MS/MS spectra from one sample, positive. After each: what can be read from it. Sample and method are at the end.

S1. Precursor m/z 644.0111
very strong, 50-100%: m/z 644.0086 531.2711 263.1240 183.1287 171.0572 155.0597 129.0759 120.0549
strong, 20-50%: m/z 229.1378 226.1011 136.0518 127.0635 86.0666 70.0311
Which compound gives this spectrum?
Level 4: C20H18Cl2FN7O10 | [M+K]+. Eluted at 4.1 min.
Fragment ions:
  644.0086 C20H18Cl2FKN7O10+ precursor
  183.1287 C10H16FN2+
  155.0597 C10H7N2+
  120.0549 C6H6N3+

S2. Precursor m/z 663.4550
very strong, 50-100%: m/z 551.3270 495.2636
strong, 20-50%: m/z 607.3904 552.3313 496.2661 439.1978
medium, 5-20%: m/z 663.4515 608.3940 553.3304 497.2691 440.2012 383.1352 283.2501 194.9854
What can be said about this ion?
Tris(2,4-di-tert-butylphenyl)phosphate, C42H63O4P, [M+H]+, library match (level 2). SMILES c1cc(OP(=O)(Oc2ccc(C(C)(C)C)cc2C(C)(C)C)Oc2ccc(C(C)(C)C)cc2C(C)(C)C)c(C(C)(C)C)cc1C(C)(C)C. Eluted at 7.2 min.
Fragment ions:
  663.4515 C42H64O4P+ precursor
  607.3904 C38H56O4P+ loss of C4H8
  551.3270 C34H48O4P+ loss of C8H16

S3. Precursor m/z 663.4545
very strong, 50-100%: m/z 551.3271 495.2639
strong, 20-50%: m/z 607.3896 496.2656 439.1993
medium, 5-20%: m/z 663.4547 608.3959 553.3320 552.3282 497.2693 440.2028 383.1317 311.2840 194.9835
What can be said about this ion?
Putatively Tris(2,4-di-tert-butylphenyl)phosphate (C42H63O4P, [M+H]+): CC(C)(C)c1ccc(OP(=O)(Oc2ccc(C(C)(C)C)cc2C(C)(C)C)Oc2ccc(C(C)(C)C)cc2C(C)(C)C)c(C(C)(C)C)c1. Eluted at 7.3 min.
Fragment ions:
  663.4547 C42H64O4P+ precursor
  607.3896 C38H56O4P+ loss of C4H8
  551.3271 C34H48O4P+ loss of C8H16

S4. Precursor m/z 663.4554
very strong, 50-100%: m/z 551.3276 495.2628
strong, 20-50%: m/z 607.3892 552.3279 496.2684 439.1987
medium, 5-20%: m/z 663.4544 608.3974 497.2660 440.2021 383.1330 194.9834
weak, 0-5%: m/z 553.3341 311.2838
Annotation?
C42H63O4P, seen as [M+H]+. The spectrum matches Tris(2,4-di-tert-butylphenyl)phosphate, CC(C)(C)c1ccc(OP(=O)(Oc2ccc(C(C)(C)C)cc2C(C)(C)C)Oc2ccc(C(C)(C)C)cc2C(C)(C)C)c(C(C)(C)C)c1 (MSI level 2). Eluted at 7.3 min.
Fragment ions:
  663.4544 C42H64O4P+ precursor
  608.3974 C38H57O4P+•
  607.3892 C38H56O4P+ loss of C4H8
  551.3276 C34H48O4P+ loss of C8H16

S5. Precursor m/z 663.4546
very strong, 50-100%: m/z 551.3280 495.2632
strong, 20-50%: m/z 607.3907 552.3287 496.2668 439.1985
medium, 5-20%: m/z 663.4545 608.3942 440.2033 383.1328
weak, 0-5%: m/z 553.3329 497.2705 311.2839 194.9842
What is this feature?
Putatively Tris(2,4-di-tert-butylphenyl)phosphate (C42H63O4P, [M+H]+): CC(C)(C)c1ccc(OP(=O)(Oc2ccc(C(C)(C)C)cc2C(C)(C)C)Oc2ccc(C(C)(C)C)cc2C(C)(C)C)c(C(C)(C)C)c1. Eluted at 8.3 min.
Fragment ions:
  607.3907 C38H56O4P+ loss of C4H8
  551.3280 C34H48O4P+ loss of C8H16

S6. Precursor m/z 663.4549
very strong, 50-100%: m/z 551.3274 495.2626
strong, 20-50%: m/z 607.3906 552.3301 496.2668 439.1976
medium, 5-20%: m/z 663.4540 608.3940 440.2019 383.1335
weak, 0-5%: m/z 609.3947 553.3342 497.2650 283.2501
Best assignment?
[M+H]+ of Tris(2,4-di-tert-butylphenyl)phosphate (C42H63O4P); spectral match. CC(C)(C)c1ccc(OP(=O)(Oc2ccc(C(C)(C)C)cc2C(C)(C)C)Oc2ccc(C(C)(C)C)cc2C(C)(C)C)c(C(C)(C)C)c1 Regioisomers cannot be ruled out by MS2. Eluted at 8.3 min.
Fragment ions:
  663.4540 C42H64O4P+ precursor
  607.3906 C38H56O4P+ loss of C4H8
  551.3274 C34H48O4P+ loss of C8H16

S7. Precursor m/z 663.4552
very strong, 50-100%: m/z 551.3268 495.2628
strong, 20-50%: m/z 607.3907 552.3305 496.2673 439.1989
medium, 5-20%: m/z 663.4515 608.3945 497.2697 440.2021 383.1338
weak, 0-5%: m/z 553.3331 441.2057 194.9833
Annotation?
Tris(2,4-di-tert-butylphenyl)phosphate, C42H63O4P, [M+H]+, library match (level 2). SMILES CC(C)(C)c1ccc(OP(=O)(Oc2ccc(C(C)(C)C)cc2C(C)(C)C)Oc2ccc(C(C)(C)C)cc2C(C)(C)C)c(C(C)(C)C)c1. Eluted at 8.4 min.
Fragment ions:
  663.4515 C42H64O4P+ precursor
  607.3907 C38H56O4P+ loss of C4H8
  551.3268 C34H48O4P+ loss of C8H16

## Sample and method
Source given for the study: Skin microbe isolates
Instrument: impact HD
Setting: human skin isolate
Medium: TSB
Material: culture extract of skin isolate
Extract: SPE HLB, 100% MeOH elution
Project: Human Skin Microbiome Isolates
